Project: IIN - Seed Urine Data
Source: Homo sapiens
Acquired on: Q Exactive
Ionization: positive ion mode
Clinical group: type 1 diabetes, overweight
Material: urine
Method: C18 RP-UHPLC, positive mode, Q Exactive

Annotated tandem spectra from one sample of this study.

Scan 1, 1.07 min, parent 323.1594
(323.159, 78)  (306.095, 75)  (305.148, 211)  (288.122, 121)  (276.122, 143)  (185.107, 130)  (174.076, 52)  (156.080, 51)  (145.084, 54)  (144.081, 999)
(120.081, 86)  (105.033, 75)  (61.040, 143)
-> Likely formula C16H22N2O5 ([M+H]+, ion C16H23N2O5+).
Fragment ions: 105.033 C7H5O+; 120.081 C8H10N+; 144.081 C10H10N+; 156.080 C11H10N+; 174.076 C7H12NO4+; 185.107 C12H13N2+; 276.122 C15H18NO4+ loss of CH5NO; 323.159 C16H23N2O5+ (precursor)

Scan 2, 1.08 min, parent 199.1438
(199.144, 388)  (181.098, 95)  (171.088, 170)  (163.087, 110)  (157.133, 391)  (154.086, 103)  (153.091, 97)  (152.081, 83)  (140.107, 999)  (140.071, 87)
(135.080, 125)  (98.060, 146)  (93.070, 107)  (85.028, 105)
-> The ion is C10H19N2O2+.
Fragment ions: 85.028 C4H5O2+; 93.070 C7H9+; 98.060 C5H8NO+; 135.080 C9H11O+ loss of CH8N2O; 140.071 C7H10NO2+ loss of C3H9N; 140.107 C8H14NO+ loss of C2H5NO; 153.091 C9H13O2+ loss of CH6N2; 154.086 C8H12NO2+ loss of C2H7N; 157.133 C8H17N2O+ loss of C2H2O; 199.144 C10H19N2O2+ (precursor)

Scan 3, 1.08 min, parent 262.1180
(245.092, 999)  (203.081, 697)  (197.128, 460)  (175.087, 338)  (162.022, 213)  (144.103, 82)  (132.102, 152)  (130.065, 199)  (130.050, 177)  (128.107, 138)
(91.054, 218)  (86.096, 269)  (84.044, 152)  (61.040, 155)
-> The ion is C13H16N3O3+.
Fragment ions: 84.044 C4H6NO+; 86.096 C5H12N+; 91.054 C7H7+; 130.050 C5H8NO3+; 130.065 C9H8N+; 175.087 C10H11N2O+ loss of C3H5NO2; 203.081 C11H11N2O2+ loss of C2H5NO; 245.092 C13H13N2O3+ loss of NH3

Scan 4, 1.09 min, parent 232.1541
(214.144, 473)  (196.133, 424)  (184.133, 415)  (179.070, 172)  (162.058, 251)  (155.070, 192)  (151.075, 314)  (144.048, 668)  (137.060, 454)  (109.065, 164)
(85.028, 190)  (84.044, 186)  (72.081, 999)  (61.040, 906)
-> The ion is C11H22NO4+.
Fragment ions: 72.081 C4H10N+; 84.044 C4H6NO+; 85.028 C4H5O2+; 109.065 C7H9O+; 137.060 C8H9O2+ loss of C3H13NO2; 151.075 C9H11O2+ loss of C2H11NO2; 155.070 C8H11O3+ loss of C3H11NO; 184.133 C10H18NO2+ loss of CH4O2; 196.133 C11H18NO2+ loss of 2 H2O; 214.144 C11H20NO3+ loss of H2O

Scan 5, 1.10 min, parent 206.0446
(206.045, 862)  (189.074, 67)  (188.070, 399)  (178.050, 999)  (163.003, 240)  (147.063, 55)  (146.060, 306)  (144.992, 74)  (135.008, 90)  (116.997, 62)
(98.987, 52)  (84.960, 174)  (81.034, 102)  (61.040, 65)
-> The ion is C10H8NO4+. Possibly formed in the source.
Fragment ions: 81.034 C5H5O+; 178.050 C9H8NO3+ loss of CO; 206.045 C10H8NO4+ (precursor)

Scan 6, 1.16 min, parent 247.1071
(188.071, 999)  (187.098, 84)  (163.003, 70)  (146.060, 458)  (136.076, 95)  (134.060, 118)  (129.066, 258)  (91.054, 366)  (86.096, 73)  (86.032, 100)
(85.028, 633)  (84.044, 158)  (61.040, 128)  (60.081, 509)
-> The ion is C13H15N2O3+.
Fragment ions: 60.081 C3H10N+; 84.044 C4H6NO+; 85.028 C4H5O2+; 91.054 C7H7+; 129.066 C5H9N2O2+; 134.060 C8H8NO+; 136.076 C8H10NO+; 146.060 C9H8NO+; 188.071 C11H10NO2+ loss of C2H5NO

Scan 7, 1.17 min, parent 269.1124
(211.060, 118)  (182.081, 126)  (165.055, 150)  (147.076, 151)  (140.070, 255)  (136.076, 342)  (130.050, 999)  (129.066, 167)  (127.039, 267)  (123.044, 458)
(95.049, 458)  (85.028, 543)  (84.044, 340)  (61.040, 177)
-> Likely formula C12H16N2O5 ([M+H]+, ion C12H17N2O5+). Likely class: Carboxylic acids and derivatives.
Fragment ions: 84.044 C4H6NO+; 85.028 C4H5O2+; 95.049 C6H7O+; 123.044 C7H7O2+; 127.039 C6H7O3+; 129.066 C5H9N2O2+; 130.050 C5H8NO3+; 136.076 C8H10NO+; 140.070 C7H10NO2+; 147.076 C5H11N2O3+; 165.055 C9H9O3+; 182.081 C9H12NO3+ loss of C3H5NO2; 211.060 C10H11O5+ loss of C2H6N2

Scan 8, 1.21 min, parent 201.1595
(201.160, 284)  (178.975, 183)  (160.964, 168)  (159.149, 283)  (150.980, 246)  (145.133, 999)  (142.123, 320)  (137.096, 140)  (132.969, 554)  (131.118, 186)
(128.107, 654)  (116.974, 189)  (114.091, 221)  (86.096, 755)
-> Likely formula C10H20N2O2 ([M+H]+, ion C10H21N2O2+). Likely class: Carboxylic acids and derivatives.
Fragment ions: 86.096 C5H12N+; 114.091 C6H12NO+ loss of C4H9NO; 128.107 C7H14NO+ loss of C3H7NO; 131.118 C6H15N2O+ loss of C4H6O; 137.096 C9H13O+ loss of CH8N2O; 142.123 C8H16NO+ loss of C2H5NO; 145.133 C7H17N2O+ loss of C3H4O; 159.149 C8H19N2O+ loss of C2H2O; 201.160 C10H21N2O2+ (precursor)

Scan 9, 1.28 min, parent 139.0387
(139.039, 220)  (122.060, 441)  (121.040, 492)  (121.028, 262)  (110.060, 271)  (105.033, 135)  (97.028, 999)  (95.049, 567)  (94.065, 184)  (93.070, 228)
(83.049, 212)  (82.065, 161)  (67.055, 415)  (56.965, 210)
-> The ion is C7H7O3+. Possibly formed in the source.
Fragment ions: 67.055 C5H7+ loss of C2O3; 83.049 C5H7O+ loss of C2O2; 95.049 C6H7O+ loss of CO2; 97.028 C5H5O2+ loss of C2H2O; 121.028 C7H5O2+ loss of H2O; 139.039 C7H7O3+ (precursor)

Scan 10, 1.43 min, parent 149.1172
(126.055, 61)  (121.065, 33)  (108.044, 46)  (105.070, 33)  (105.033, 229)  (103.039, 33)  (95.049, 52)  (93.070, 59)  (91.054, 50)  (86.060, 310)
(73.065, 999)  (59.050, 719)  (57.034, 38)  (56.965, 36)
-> Likely formula C7H16O3 ([M+H]+, ion C7H17O3+). Likely class: Organooxygen compounds.
Fragment ions: 59.050 C3H7O+ loss of C4H10O2; 73.065 C4H9O+ loss of C3H8O2

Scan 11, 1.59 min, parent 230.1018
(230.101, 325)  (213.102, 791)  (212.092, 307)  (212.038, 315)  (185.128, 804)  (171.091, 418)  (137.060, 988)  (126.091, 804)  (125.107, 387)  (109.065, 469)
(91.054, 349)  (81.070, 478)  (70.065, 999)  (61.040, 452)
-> The ion is C10H16NO5+.
Fragment ions: 70.065 C4H8N+; 81.070 C6H9+; 91.054 C7H7+; 109.065 C7H9O+; 126.091 C7H12NO+; 137.060 C8H9O2+ loss of C2H7NO3; 212.092 C10H14NO4+ loss of H2O; 230.101 C10H16NO5+ (precursor)

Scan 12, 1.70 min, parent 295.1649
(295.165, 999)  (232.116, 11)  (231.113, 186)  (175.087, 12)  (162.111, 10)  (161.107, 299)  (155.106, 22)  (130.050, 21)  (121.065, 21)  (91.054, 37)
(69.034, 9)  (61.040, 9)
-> The ion is C15H23N2O4+.
Fragment ions: 91.054 C7H7+; 121.065 C8H9O+; 130.050 C5H8NO3+; 155.106 C9H15O2+; 161.107 C10H13N2+; 231.113 C13H15N2O2+ loss of C2H8O2; 295.165 C15H23N2O4+ (precursor)
